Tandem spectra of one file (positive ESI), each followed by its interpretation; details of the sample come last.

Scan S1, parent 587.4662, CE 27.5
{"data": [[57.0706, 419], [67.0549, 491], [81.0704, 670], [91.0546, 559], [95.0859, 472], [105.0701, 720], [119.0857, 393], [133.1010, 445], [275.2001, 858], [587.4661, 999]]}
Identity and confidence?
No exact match. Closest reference: DG 36:6 ([M+H]+ 613.4827), shifted by -26.0157 (-C2H2). Formula C37H62O5, [M+H]+. The link is tentative.
Peaks:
- 57.0706 = C4H9+
- 67.0549 = C5H7+
- 81.0704 = C6H9+
- 91.0546 = C7H7+
- 95.0859 = C7H11+
- 105.0701 = C8H9+
- 119.0857 = C9H11+
- 133.1010 = C10H13+
- 587.4661 = precursor

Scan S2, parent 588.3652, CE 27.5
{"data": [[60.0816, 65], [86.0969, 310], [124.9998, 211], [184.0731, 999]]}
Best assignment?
[M+H]+ of PC 22:3, C30H54NO8P. Estimated probability 0.93.
Peaks:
- 60.0816 = C3H10N+
- 86.0969 = C5H12N+
- 124.9998 = C2H6O4P+
- 184.0731 = C5H15NO4P+

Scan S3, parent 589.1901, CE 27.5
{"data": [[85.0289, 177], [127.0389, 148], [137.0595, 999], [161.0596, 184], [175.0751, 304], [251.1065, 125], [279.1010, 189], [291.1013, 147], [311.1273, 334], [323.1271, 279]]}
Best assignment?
Ion formula C29H33O13+; adduct and structure open. Estimated probability 0.99.
Peaks:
- 85.0289 = C4H5O2+
- 127.0389 = C6H7O3+
- 137.0595 = C8H9O2+
- 161.0596 = C10H9O2+
- 175.0751 = C11H11O2+
- 251.1065 = C17H15O2+
- 279.1010 = C18H15O3+
- 291.1013 = C19H15O3+
- 311.1273 = C19H19O4+
- 323.1271 = C20H19O4+

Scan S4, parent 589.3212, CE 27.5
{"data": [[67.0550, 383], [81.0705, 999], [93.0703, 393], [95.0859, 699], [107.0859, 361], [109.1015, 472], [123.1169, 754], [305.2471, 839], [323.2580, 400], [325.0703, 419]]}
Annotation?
C29H49O12+; most likely C29H48O12 as [M+H]+. No structure assigned. Class: Prenol lipids. Estimated probability 0.93.
Peaks:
- 67.0550 = C5H7+
- 81.0705 = C6H9+
- 93.0703 = C7H9+
- 95.0859 = C7H11+
- 107.0859 = C8H11+
- 109.1015 = C8H13+
- 123.1169 = C9H15+
- 305.2471 = C20H33O2+
- 323.2580 = C20H35O3+

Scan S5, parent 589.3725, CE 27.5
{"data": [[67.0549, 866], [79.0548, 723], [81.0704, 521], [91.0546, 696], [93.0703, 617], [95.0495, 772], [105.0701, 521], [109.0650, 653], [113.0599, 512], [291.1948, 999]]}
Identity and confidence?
Ion formula C34H53O8+; adduct and structure open. Estimated probability 0.95.
Peaks:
- 67.0549 = C5H7+
- 79.0548 = C6H7+
- 81.0704 = C6H9+
- 91.0546 = C7H7+
- 93.0703 = C7H9+
- 95.0495 = C6H7O+
- 105.0701 = C8H9+
- 109.0650 = C7H9O+
- 113.0599 = C6H9O2+
- 291.1948 = C18H27O3+

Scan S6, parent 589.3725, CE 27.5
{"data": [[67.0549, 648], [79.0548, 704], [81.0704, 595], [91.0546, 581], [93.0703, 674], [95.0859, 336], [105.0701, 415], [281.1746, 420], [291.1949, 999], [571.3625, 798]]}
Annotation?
Ion formula C34H53O8+; adduct and structure open. Estimated probability 0.95.
Peaks:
- 67.0549 = C5H7+
- 79.0548 = C6H7+
- 81.0704 = C6H9+
- 91.0546 = C7H7+
- 93.0703 = C7H9+
- 95.0859 = C7H11+
- 105.0701 = C8H9+
- 281.1746 = C16H25O4+
- 291.1949 = C18H27O3+
- 571.3625 = C34H51O7+

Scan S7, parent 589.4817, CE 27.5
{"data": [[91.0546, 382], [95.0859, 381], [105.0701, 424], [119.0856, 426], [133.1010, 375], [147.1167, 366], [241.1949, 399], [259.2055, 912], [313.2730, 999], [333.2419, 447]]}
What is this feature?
C37H65O5+; most likely C37H64O5 as [M+H]+. No structure assigned. Estimated probability 0.92.
Peaks:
- 91.0546 = C7H7+
- 95.0859 = C7H11+
- 105.0701 = C8H9+
- 119.0856 = C9H11+
- 133.1010 = C10H13+
- 147.1167 = C11H15+
- 241.1949 = C18H25+
- 259.2055 = C18H27O+
- 313.2730 = C19H37O3+
- 333.2419 = C21H33O3+

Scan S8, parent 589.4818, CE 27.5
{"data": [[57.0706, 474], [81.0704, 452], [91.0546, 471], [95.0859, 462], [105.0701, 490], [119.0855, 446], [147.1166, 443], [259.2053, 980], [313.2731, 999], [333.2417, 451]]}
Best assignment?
C37H65O5+; most likely C37H64O5 as [M+H]+. No structure assigned. Estimated probability 0.92.
Peaks:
- 57.0706 = C4H9+
- 81.0704 = C6H9+
- 91.0546 = C7H7+
- 95.0859 = C7H11+
- 105.0701 = C8H9+
- 119.0855 = C9H11+
- 147.1166 = C11H15+
- 259.2053 = C18H27O+
- 313.2731 = C19H37O3+
- 333.2417 = C21H33O3+

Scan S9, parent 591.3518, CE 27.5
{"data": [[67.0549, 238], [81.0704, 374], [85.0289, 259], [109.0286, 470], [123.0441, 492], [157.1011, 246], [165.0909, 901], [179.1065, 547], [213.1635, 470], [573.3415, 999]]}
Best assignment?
Ion formula C33H51O9+; adduct and structure open. Estimated probability 1.00.
Peaks:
- 67.0549 = C5H7+
- 81.0704 = C6H9+
- 85.0289 = C4H5O2+
- 109.0286 = C6H5O2+
- 123.0441 = C7H7O2+
- 157.1011 = C12H13+
- 165.0909 = C10H13O2+
- 179.1065 = C11H15O2+
- 213.1635 = C16H21+
- 573.3415 = C33H49O8+

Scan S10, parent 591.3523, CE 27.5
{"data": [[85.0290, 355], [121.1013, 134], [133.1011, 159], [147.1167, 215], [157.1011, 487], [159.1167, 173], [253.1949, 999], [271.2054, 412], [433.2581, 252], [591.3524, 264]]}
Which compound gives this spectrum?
C33H51O9+; most likely C33H50O9 as [M+H]+. No structure assigned. Estimated probability 0.97.
Peaks:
- 85.0290 = C4H5O2+
- 121.1013 = C9H13+
- 133.1011 = C10H13+
- 147.1167 = C11H15+
- 157.1011 = C12H13+
- 159.1167 = C12H15+
- 253.1949 = C19H25+
- 271.2054 = C19H27O+
- 433.2581 = C25H37O6+
- 591.3524 = precursor

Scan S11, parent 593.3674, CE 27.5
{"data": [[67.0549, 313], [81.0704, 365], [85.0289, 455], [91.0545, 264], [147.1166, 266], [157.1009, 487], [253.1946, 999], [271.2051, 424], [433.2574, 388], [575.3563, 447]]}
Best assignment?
Ion formula C33H53O9+; adduct and structure open. Estimated probability 1.00.
Peaks:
- 67.0549 = C5H7+
- 81.0704 = C6H9+
- 85.0289 = C4H5O2+
- 91.0545 = C7H7+
- 147.1166 = C11H15+
- 157.1009 = C12H13+
- 253.1946 = C19H25+
- 271.2051 = C19H27O+
- 433.2574 = C25H37O6+
- 575.3563 = C33H51O8+

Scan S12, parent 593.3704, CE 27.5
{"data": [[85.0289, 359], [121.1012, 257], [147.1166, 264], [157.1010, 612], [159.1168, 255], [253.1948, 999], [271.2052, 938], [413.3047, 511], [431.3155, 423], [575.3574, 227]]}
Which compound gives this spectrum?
C33H53O9+; most likely C33H52O9 as [M+H]+. No structure assigned. Class: Steroids and steroid derivatives. Estimated probability 0.97.
Peaks:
- 85.0289 = C4H5O2+
- 121.1012 = C9H13+
- 147.1166 = C11H15+
- 157.1010 = C12H13+
- 159.1168 = C12H15+
- 253.1948 = C19H25+
- 271.2052 = C19H27O+
- 413.3047 = C27H41O3+
- 431.3155 = C27H43O4+
- 575.3574 = C33H51O8+

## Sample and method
Species named by the depositors: Dioscorea bulbifera
MS platform: Q Exactive
Data set: Reference metabolome of Dioscorea bulbifera, several tissues, redundant spectra removed
